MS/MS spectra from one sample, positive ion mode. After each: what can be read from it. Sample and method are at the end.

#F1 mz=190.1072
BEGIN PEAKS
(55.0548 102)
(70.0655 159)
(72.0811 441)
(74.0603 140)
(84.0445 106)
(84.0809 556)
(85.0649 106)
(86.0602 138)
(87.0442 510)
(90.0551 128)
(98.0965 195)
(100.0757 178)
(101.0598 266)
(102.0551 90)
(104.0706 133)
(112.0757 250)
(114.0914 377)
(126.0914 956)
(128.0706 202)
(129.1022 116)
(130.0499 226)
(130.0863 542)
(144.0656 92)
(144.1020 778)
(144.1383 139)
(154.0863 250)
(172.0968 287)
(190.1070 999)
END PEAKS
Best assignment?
Ion formula C8H16NO4+; adduct and structure open. Retention time: 20 s.
Annotated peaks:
190.1070 precursor
172.0968 C8H14NO3+ loss of H2O
154.0863 C8H12NO2+ loss of 2 H2O
144.1020 C7H14NO2+ loss of CH2O2
144.0656 C6H10NO3+ loss of C2H6O
130.0863 C6H12NO2+ loss of C2H4O2
130.0499 C5H8NO3+ loss of C3H8O
128.0706 C6H10NO2+ loss of C2H6O2
126.0914 C7H12NO+ loss of CH2O2 + H2O
114.0914 C6H12NO+ loss of C2H4O3
112.0757 C6H10NO+ loss of C2H6O3
104.0706 C4H10NO2+ loss of C4H6O2
102.0551 C4H8NO2+ loss of C4H8O2
101.0598 C5H9O2+ loss of C3H7NO2
100.0757 C5H10NO+ loss of C3H6O3
98.0965 C6H12N+ loss of C2H4O4
90.0551 C3H8NO2+
87.0442 C4H7O2+
86.0602 C4H8NO+
85.0649 C5H9O+
84.0809 C5H10N+
84.0445 C4H6NO+
74.0603 C3H8NO+
72.0811 C4H10N+
70.0655 C4H8N+
55.0548 C4H7+

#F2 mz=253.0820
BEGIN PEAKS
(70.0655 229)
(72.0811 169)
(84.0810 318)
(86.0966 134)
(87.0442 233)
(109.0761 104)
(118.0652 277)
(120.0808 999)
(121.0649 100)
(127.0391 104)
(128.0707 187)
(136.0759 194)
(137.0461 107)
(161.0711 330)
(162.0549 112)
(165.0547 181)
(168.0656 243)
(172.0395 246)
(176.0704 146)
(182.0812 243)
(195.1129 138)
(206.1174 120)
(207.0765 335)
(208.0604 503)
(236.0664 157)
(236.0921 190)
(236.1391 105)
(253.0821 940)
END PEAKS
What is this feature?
Ion formula C11H13N2O5+; adduct and structure open. Retention time: 28 s.
Annotated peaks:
253.0821 precursor
208.0604 C10H10NO4+ loss of CH3NO
207.0765 C10H11N2O3+ loss of CH2O2
182.0812 C9H12NO3+ loss of C2HNO2
176.0704 C10H10NO2+ loss of CH3NO3
172.0395 C10H6NO2+ loss of CH7NO3
168.0656 C8H10NO3+ loss of C3H3NO2
165.0547 C9H9O3+ loss of C2H4N2O2
162.0549 C9H8NO2+ loss of C2H5NO3
161.0711 C9H9N2O+ loss of C2H4O4
136.0759 C8H10NO+
128.0707 C6H10NO2+
127.0391 C6H7O3+
121.0649 C8H9O+
120.0808 C8H10N+
118.0652 C8H8N+
109.0761 C6H9N2+
87.0442 C4H7O2+
84.0810 C5H10N+
70.0655 C4H8N+

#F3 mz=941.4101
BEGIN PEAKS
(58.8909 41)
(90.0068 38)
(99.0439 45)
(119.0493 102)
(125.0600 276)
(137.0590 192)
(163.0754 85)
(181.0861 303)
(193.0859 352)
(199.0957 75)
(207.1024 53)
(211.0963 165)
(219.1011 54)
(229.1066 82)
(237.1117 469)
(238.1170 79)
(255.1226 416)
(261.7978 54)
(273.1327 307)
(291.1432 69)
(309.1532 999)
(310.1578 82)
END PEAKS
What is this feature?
Not annotated. Retention time: 14 s.

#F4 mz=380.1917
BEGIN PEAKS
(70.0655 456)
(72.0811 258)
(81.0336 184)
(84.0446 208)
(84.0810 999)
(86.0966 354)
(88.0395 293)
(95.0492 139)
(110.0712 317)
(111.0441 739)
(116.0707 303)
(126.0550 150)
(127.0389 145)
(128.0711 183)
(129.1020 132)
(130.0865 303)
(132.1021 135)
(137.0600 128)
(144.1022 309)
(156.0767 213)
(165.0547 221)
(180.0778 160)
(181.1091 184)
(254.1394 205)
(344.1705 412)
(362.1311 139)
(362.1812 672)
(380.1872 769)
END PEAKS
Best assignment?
Not annotated. Retention time: 27 s.

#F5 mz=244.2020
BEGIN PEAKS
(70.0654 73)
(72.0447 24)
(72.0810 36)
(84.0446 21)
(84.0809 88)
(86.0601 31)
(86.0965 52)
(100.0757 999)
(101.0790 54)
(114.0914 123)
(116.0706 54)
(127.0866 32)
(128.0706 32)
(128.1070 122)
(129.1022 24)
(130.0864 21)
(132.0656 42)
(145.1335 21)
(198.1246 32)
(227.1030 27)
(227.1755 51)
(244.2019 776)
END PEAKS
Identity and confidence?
Likely formula C12H25N3O2 ([M+H]+, ion C12H26N3O2+). Retention time: 25 s.
Annotated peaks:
244.2019 precursor
227.1755 C12H23N2O2+ loss of NH3
128.1070 C7H14NO+
116.0706 C5H10NO2+
114.0914 C6H12NO+
100.0757 C5H10NO+
86.0965 C5H12N+
84.0809 C5H10N+
70.0654 C4H8N+
Possible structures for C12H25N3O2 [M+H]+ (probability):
CCC(=O)NCCCCNCCCNC(C)=O (in silico), p=0.06
CC(=O)NCCCCCNCCCNC(C)=O (in silico), p=0.06
none of these, p=0.88

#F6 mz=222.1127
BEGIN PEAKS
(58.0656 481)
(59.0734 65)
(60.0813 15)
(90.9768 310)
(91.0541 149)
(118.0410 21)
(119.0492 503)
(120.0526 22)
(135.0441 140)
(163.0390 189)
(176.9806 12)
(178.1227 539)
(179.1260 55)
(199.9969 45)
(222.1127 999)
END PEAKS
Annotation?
Ion formula C12H16NO3+; adduct and structure open. Retention time: 7 s.
Annotated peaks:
222.1127 precursor
178.1227 C11H16NO+ loss of CO2
163.0390 C9H7O3+ loss of C3H9N
135.0441 C8H7O2+ loss of C4H9NO
119.0492 C8H7O+
91.0541 C7H7+
58.0656 C3H8N+
Possible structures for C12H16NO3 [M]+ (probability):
C[N+](C)(C)CC(=O)c1ccc(C(=O)O)cc1 (in silico), p=0.09
C[N+](C)(C)C(C(=O)O)C(=O)c1ccccc1 (in silico), p=0.07
none of these, p=0.84

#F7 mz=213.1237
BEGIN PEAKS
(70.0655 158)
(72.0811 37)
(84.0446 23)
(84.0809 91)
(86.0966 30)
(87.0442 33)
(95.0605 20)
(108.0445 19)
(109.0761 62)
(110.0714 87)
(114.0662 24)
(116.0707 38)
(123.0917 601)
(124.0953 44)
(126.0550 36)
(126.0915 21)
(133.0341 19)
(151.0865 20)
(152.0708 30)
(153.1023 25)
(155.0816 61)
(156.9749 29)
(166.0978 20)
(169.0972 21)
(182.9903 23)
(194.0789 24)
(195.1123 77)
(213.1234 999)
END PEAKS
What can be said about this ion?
Ion formula C10H17N2O3+; adduct and structure open. Retention time: 17 s.
Annotated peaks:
213.1234 precursor
195.1123 C10H15N2O2+ loss of H2O
155.0816 C7H11N2O2+ loss of C3H6O
153.1023 C8H13N2O+ loss of C2H4O2
152.0708 C8H10NO2+ loss of C2H7NO
126.0550 C6H8NO2+ loss of C4H9NO
123.0917 C7H11N2+ loss of C3H6O3
116.0707 C5H10NO2+ loss of C5H7NO
109.0761 C6H9N2+
87.0442 C4H7O2+
86.0966 C5H12N+
84.0809 C5H10N+
72.0811 C4H10N+
70.0655 C4H8N+

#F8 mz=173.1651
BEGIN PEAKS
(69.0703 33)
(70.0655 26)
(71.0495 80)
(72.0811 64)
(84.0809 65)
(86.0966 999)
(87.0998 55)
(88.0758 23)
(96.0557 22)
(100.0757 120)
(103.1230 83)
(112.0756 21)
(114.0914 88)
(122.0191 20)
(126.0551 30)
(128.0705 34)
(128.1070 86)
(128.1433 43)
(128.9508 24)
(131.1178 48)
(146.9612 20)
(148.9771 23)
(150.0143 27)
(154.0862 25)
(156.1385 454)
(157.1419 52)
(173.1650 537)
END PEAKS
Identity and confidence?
Likely formula C9H20N2O ([M+H]+, ion C9H21N2O+). Class: Carboximidic acids and derivatives. Retention time: 31 s.
Annotated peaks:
173.1650 precursor
156.1385 C9H18NO+ loss of NH3
131.1178 C6H15N2O+ loss of C3H6
128.1433 C8H18N+ loss of CH3NO
128.1070 C7H14NO+ loss of C2H7N
114.0914 C6H12NO+ loss of C3H9N
103.1230 C5H15N2+ loss of C4H6O
100.0757 C5H10NO+ loss of C4H11N
86.0966 C5H12N+ loss of C4H9NO
84.0809 C5H10N+ loss of C4H11NO
72.0811 C4H10N+
71.0495 C4H7O+

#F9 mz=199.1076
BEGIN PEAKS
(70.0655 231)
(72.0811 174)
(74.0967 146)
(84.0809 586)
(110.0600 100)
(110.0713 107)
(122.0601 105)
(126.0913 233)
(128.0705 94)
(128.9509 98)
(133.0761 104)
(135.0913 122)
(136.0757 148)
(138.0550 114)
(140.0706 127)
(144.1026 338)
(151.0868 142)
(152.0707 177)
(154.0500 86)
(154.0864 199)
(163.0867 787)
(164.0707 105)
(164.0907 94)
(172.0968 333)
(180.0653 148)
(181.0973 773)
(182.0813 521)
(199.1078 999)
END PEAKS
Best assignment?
Ion formula C9H15N2O3+; adduct and structure open. Retention time: 30 s.
Annotated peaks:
199.1078 precursor
182.0813 C9H12NO3+ loss of NH3
181.0973 C9H13N2O2+ loss of H2O
172.0968 C8H14NO3+ loss of HCN
164.0707 C9H10NO2+ loss of H2O + NH3
163.0867 C9H11N2O+ loss of 2 H2O
154.0864 C8H12NO2+ loss of CH3NO
154.0500 C7H8NO3+ loss of C2H7N
152.0707 C8H10NO2+ loss of CH5NO
151.0868 C8H11N2O+ loss of CH4O2
144.1026 C7H14NO2+ loss of C2HNO
140.0706 C7H10NO2+ loss of C2H5NO
138.0550 C7H8NO2+ loss of C2H7NO
136.0757 C8H10NO+ loss of CH5NO2
135.0913 C8H11N2+ loss of CH2O2 + H2O
133.0761 C8H9N2+ loss of CH6O3
128.0705 C6H10NO2+ loss of C3H5NO
126.0913 C7H12NO+ loss of C2H3NO2
122.0601 C7H8NO+ loss of C2H7NO2
110.0600 C6H8NO+ loss of C3H7NO2
84.0809 C5H10N+
74.0967 C4H12N+
72.0811 C4H10N+
70.0655 C4H8N+

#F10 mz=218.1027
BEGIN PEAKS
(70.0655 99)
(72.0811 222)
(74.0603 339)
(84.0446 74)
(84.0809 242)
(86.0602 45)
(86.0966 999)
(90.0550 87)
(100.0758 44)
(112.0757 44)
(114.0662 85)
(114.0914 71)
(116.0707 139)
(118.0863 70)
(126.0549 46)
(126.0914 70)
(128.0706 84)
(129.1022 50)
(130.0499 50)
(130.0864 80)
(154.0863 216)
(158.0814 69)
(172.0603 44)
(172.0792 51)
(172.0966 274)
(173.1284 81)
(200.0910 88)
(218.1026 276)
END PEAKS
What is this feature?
Ion formula C9H16NO5+; adduct and structure open. Class: Carboxylic acids and derivatives. Retention time: 22 s.
Annotated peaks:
218.1026 precursor
200.0910 C9H14NO4+ loss of H2O
172.0966 C8H14NO3+ loss of CH2O2
172.0603 C7H10NO4+ loss of C2H6O
158.0814 C7H12NO3+ loss of C2H4O2
154.0863 C8H12NO2+ loss of CH2O2 + H2O
130.0864 C6H12NO2+ loss of C3H4O3
130.0499 C5H8NO3+ loss of C4H8O2
128.0706 C6H10NO2+ loss of C3H6O3
126.0914 C7H12NO+ loss of C2H4O4
126.0549 C6H8NO2+ loss of C3H8O3
118.0863 C5H12NO2+
116.0707 C5H10NO2+
114.0914 C6H12NO+
112.0757 C6H10NO+
100.0758 C5H10NO+
90.0550 C3H8NO2+
86.0966 C5H12N+
86.0602 C4H8NO+
84.0809 C5H10N+
84.0446 C4H6NO+
74.0603 C3H8NO+
72.0811 C4H10N+
70.0655 C4H8N+

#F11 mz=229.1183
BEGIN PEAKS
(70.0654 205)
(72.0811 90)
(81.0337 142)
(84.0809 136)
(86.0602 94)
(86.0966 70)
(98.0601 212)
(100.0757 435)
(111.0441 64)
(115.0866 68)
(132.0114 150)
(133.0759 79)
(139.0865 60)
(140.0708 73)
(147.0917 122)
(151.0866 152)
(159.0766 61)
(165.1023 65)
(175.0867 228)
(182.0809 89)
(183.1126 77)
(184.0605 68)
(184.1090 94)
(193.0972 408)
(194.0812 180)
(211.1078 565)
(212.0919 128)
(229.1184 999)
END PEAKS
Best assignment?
Ion formula C10H17N2O4+; adduct and structure open. Retention time: 26 s.
Annotated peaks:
229.1184 precursor
212.0919 C10H14NO4+ loss of NH3
211.1078 C10H15N2O3+ loss of H2O
194.0812 C10H12NO3+ loss of H2O + NH3
193.0972 C10H13N2O2+ loss of 2 H2O
184.0605 C8H10NO4+ loss of C2H7N
183.1126 C9H15N2O2+ loss of CH2O2
182.0809 C9H12NO3+ loss of CH5NO
175.0867 C10H11N2O+ loss of 3 H2O
165.1023 C9H13N2O+ loss of CH2O2 + H2O
159.0766 C6H11N2O3+ loss of C4H6O
151.0866 C8H11N2O+ loss of C2H6O3
147.0917 C9H11N2+ loss of CH6O4
140.0708 C7H10NO2+ loss of C3H7NO2
139.0865 C7H11N2O+ loss of C3H6O3
133.0759 C8H9N2+ loss of C2H8O4
115.0866 C5H11N2O+
111.0441 C6H7O2+
100.0757 C5H10NO+
98.0601 C5H8NO+
86.0966 C5H12N+
86.0602 C4H8NO+
84.0809 C5H10N+
81.0337 C5H5O+
72.0811 C4H10N+
70.0654 C4H8N+

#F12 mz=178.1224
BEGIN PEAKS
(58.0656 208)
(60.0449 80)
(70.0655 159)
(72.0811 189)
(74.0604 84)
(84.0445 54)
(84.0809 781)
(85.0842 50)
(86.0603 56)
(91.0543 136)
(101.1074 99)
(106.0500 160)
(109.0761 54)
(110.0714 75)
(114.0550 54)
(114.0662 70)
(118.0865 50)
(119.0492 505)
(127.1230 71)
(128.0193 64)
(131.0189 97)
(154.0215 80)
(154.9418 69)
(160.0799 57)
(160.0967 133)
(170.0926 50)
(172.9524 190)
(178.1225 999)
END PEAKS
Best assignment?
Ion formula C11H16NO+; adduct and structure open. Retention time: 14 s.
Annotated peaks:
178.1225 precursor
119.0492 C8H7O+ loss of C3H9N
91.0543 C7H7+ loss of C4H9NO
86.0603 C4H8NO+ loss of C7H8
84.0809 C5H10N+ loss of C6H6O
84.0445 C4H6NO+ loss of C7H10
74.0604 C3H8NO+
72.0811 C4H10N+
70.0655 C4H8N+
60.0449 C2H6NO+
58.0656 C3H8N+

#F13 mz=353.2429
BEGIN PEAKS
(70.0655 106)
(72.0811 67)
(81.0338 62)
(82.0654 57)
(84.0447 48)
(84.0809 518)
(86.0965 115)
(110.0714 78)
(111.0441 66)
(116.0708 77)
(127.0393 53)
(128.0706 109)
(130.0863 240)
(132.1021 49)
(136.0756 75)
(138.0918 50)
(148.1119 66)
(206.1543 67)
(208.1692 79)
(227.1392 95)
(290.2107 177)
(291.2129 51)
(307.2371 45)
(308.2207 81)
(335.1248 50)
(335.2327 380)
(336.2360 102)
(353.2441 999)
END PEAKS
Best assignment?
Likely formula C19H32N2O4 ([M+H]+, ion C19H33N2O4+). Retention time: 26 s.
Annotated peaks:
353.2441 precursor
335.2327 C19H31N2O3+ loss of H2O
308.2207 C18H30NO3+ loss of CH3NO
307.2371 C18H31N2O2+ loss of CH2O2
290.2107 C18H28NO2+ loss of CH5NO2
227.1392 C11H19N2O3+
208.1692 C13H22NO+
206.1543 C13H20NO+
148.1119 C10H14N+
138.0918 C8H12NO+
136.0756 C8H10NO+
132.1021 C6H14NO2+
130.0863 C6H12NO2+
128.0706 C6H10NO2+
127.0393 C6H7O3+
116.0708 C5H10NO2+
111.0441 C6H7O2+
86.0965 C5H12N+
84.0809 C5H10N+
84.0447 C4H6NO+
82.0654 C5H8N+
81.0338 C5H5O+
72.0811 C4H10N+
70.0655 C4H8N+

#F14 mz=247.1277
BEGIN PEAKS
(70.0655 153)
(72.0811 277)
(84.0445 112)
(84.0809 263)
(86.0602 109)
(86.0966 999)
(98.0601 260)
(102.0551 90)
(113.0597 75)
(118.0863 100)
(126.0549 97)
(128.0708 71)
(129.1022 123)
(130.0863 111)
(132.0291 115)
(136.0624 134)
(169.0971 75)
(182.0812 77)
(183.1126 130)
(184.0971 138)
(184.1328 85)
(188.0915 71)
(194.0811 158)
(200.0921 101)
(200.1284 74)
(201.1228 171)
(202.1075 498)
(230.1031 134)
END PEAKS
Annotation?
Likely formula C10H18N2O5 ([M+H]+, ion C10H19N2O5+). Retention time: 25 s.
Annotated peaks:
230.1031 C10H16NO5+ loss of NH3
202.1075 C9H16NO4+ loss of CH3NO
201.1228 C9H17N2O3+ loss of CH2O2
200.0921 C9H14NO4+ loss of CH5NO
194.0811 C10H12NO3+ loss of 2 H2O + NH3
188.0915 C8H14NO4+ loss of C2H5NO
184.0971 C9H14NO3+ loss of CH5NO2
183.1126 C9H15N2O2+ loss of CH2O2 + H2O
182.0812 C9H12NO3+ loss of CH7NO2
169.0971 C8H13N2O2+ loss of C2H6O3
136.0624 C7H8N2O+•
132.0291 C4H6NO4+
130.0863 C6H12NO2+
129.1022 C6H13N2O+
128.0708 C6H10NO2+
126.0549 C6H8NO2+
118.0863 C5H12NO2+
113.0597 C6H9O2+
102.0551 C4H8NO2+
98.0601 C5H8NO+
86.0966 C5H12N+
86.0602 C4H8NO+
84.0809 C5H10N+
84.0445 C4H6NO+
72.0811 C4H10N+
70.0655 C4H8N+

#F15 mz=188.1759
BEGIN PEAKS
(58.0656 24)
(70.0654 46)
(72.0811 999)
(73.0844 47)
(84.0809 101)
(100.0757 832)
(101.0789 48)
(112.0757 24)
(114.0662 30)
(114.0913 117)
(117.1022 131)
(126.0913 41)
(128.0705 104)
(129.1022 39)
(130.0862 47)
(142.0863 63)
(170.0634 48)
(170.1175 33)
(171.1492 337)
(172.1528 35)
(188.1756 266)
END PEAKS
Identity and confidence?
Level 2: N1-Acetylspermidine | C9H21N3O | [M+H]+ | CC(=O)NCCCNCCCCN. Retention time: 16 s.
Annotated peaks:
188.1756 precursor
171.1492 C9H19N2O+ loss of NH3
129.1022 C6H13N2O+ loss of C3H9N
117.1022 C5H13N2O+ loss of C4H9N
114.0913 C6H12NO+ loss of C3H10N2
100.0757 C5H10NO+ loss of C4H12N2
84.0809 C5H10N+
72.0811 C4H10N+
70.0654 C4H8N+
58.0656 C3H8N+

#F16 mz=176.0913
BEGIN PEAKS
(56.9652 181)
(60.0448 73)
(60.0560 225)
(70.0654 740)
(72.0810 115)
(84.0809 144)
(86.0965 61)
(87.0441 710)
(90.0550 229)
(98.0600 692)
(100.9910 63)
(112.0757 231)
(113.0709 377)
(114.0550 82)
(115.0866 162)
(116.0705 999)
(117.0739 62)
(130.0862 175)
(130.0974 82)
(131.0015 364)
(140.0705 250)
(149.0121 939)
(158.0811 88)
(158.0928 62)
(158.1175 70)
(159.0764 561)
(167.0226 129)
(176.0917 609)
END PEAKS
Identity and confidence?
Likely formula C7H13NO4 ([M+H]+, ion C7H14NO4+). Class: Carboxylic acids and derivatives. Retention time: 17 s.
Annotated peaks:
176.0917 precursor
158.0811 C7H12NO3+ loss of H2O
140.0705 C7H10NO2+ loss of 2 H2O
130.0862 C6H12NO2+ loss of CH2O2
116.0705 C5H10NO2+ loss of C2H4O2
114.0550 C5H8NO2+ loss of C2H6O2
112.0757 C6H10NO+ loss of CH2O2 + H2O
98.0600 C5H8NO+ loss of C2H6O3
90.0550 C3H8NO2+ loss of C4H6O2
87.0441 C4H7O2+ loss of C3H7NO2
86.0965 C5H12N+ loss of C2H2O4
84.0809 C5H10N+ loss of C2H4O4
72.0810 C4H10N+
70.0654 C4H8N+
60.0448 C2H6NO+
Possible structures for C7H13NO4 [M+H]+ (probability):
Spermidic acid, O=C(O)CCCNCCC(=O)O, p=0.15
CC(CC(=O)O)NC(C)C(=O)O, p=0.05
none of these, p=0.80

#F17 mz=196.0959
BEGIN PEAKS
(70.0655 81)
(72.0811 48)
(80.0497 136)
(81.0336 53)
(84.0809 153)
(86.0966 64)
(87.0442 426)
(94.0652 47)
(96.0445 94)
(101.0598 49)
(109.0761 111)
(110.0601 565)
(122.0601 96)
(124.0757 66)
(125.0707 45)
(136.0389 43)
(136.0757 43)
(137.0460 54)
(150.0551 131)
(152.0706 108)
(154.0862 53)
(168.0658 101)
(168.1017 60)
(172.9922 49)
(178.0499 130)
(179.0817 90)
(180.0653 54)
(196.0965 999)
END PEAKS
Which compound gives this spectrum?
Ion formula C10H14NO3+; adduct and structure open. Retention time: 26 s.
Annotated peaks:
196.0965 precursor
180.0653 C9H10NO3+ loss of CH4
168.1017 C9H14NO2+ loss of CO
168.0658 C8H10NO3+ loss of C2H4
154.0862 C8H12NO2+ loss of C2H2O
152.0706 C8H10NO2+ loss of C2H4O
150.0551 C8H8NO2+ loss of C2H6O
136.0757 C8H10NO+ loss of C2H4O2
136.0389 C7H6NO2+ loss of C3H8O
124.0757 C7H10NO+ loss of C3H4O2
122.0601 C7H8NO+ loss of C3H6O2
110.0601 C6H8NO+ loss of C4H6O2
101.0598 C5H9O2+ loss of C5H5NO
96.0445 C5H6NO+
94.0652 C6H8N+
87.0442 C4H7O2+
84.0809 C5H10N+
81.0336 C5H5O+
80.0497 C5H6N+
72.0811 C4H10N+
70.0655 C4H8N+

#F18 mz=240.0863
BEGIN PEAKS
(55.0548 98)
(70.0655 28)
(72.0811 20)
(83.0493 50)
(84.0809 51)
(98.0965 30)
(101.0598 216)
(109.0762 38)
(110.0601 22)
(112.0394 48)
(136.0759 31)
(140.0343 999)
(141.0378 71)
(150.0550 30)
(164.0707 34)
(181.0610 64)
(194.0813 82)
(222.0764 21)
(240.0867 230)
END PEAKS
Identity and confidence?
Ion formula C11H14NO5+; adduct and structure open. Retention time: 23 s.
Annotated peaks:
240.0867 precursor
194.0813 C10H12NO3+ loss of CH2O2
140.0343 C6H6NO3+
112.0394 C5H6NO2+
101.0598 C5H9O2+
84.0809 C5H10N+
83.0493 C5H7O+
55.0548 C4H7+

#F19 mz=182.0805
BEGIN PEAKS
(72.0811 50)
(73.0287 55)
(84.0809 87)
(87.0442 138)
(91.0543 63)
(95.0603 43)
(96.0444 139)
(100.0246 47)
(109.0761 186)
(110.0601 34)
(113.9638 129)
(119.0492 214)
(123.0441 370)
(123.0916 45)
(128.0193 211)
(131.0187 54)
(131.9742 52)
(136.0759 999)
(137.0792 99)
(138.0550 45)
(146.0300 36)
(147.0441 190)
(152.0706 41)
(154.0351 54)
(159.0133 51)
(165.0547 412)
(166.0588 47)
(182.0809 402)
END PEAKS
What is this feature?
C9H11NO3, [M+H]+: Tyrosine or an isomer (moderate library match). NC(Cc1ccc(O)cc1)C(=O)O. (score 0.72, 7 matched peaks). Retention time: 19 s.
Annotated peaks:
182.0809 precursor
165.0547 C9H9O3+ loss of NH3
147.0441 C9H7O2+ loss of H2O + NH3
136.0759 C8H10NO+ loss of CH2O2
123.0441 C7H7O2+ loss of C2H5NO
119.0492 C8H7O+ loss of CH5NO2
91.0543 C7H7+ loss of C2H5NO3

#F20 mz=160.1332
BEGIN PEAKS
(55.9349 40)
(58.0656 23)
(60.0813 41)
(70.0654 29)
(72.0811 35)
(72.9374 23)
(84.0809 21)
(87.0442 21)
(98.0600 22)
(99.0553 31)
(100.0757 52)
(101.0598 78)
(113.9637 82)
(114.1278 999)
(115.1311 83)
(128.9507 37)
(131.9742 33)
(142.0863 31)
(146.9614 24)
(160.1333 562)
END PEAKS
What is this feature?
Ion formula C8H18NO2+; adduct and structure open. Retention time: 29 s.
Annotated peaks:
160.1333 precursor
114.1278 C7H16N+ loss of CH2O2
101.0598 C5H9O2+ loss of C3H9N
100.0757 C5H10NO+ loss of C3H8O
60.0813 C3H10N+

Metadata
Source: Mus musculus
Mass spectrometer: Q Exactive
Preparation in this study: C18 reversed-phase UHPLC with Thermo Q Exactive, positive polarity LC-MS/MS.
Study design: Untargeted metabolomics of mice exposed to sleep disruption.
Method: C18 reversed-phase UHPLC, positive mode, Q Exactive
Treatment: sleep disruption (group not specified)
Strain: C57BL/6N
Data set: ONR MouseStudy
Tags: Sleep disruption
MassIVE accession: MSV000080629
